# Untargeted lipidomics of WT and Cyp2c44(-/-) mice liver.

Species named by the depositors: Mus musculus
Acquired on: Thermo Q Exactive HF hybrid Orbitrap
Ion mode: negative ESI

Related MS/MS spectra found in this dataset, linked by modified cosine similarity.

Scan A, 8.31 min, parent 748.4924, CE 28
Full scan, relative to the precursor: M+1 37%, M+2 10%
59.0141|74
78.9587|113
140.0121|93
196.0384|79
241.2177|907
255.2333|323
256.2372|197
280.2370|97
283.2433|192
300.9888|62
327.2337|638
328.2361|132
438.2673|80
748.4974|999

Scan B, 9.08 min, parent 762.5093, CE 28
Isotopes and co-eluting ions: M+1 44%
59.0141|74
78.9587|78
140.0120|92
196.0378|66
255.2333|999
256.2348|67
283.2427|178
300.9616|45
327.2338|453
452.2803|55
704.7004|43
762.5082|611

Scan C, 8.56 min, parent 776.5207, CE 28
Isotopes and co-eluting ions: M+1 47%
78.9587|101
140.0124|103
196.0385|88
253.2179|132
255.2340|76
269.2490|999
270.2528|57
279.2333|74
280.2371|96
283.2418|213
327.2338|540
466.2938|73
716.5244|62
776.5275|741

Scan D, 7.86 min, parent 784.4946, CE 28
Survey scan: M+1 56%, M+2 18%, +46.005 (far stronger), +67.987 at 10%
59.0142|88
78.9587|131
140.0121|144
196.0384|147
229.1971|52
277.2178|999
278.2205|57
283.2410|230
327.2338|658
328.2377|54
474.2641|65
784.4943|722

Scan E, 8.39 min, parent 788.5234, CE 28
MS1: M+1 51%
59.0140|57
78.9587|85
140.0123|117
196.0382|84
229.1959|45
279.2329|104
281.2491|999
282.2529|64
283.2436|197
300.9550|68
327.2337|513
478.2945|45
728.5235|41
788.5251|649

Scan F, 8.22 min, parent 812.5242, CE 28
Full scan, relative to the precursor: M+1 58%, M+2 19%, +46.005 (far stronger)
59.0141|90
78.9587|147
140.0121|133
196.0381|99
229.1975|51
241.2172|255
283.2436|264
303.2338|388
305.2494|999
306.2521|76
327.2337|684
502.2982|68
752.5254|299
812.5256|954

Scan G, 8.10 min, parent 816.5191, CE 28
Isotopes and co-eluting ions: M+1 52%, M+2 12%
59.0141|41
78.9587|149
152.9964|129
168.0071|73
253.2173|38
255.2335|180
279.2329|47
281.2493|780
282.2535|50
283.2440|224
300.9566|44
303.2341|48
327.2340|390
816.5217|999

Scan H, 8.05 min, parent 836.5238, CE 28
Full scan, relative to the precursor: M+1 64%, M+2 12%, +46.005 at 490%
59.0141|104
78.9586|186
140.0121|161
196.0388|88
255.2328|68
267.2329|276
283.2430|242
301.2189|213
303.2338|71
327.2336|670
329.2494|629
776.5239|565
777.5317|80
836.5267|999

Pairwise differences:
E = C +C (12.0027)
F = E +C2 (24.0008)
E = D +H4 (4.0288)
E = B +C2H2 (26.0141)
G = E +CO (27.9957)
E = A +C3H4 (40.0310)
H = E +C4 (48.0003)

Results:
E: phosphatidylethanolamine; PE 18:1_22:6; C45H76NO8P; [M-H]-.
C: [M-H]- of PE 17:0_22:6, C44H76NO8P (rule-based lipid annotation).
F: [M-H]- of PE 20:3_22:6, C47H76NO8P (rule-based lipid annotation). Chain lengths come from the fragments; sn-positions and double-bond positions are open.
D: Level 3: PE 18:3_22:6 | C45H72NO8P | [M-H]-.
B: phosphatidylethanolamine; PE 16:0_22:6; C43H74NO8P; [M-H]-. Double-bond positions are not determined.
G: Fragments: 327.2340 C22H31O2-, 283.2440 C21H31-, 281.2493 C18H33O2-. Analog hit: PE 40:7 | [M-H]- | delta +27.9949 | +CO. Formula C46H76NO9P, [M-H]-. The formula is firmer than the structure.
A: phosphatidylethanolamine; PE 15:0_22:6; C42H72NO8P; [M-H]-. Chain lengths come from the fragments; sn-positions and double-bond positions are open.
H: [M-H]- of PE 22:5_22:6, C49H76NO8P (rule-based lipid annotation). Chain lengths come from the fragments; sn-positions and double-bond positions are open.
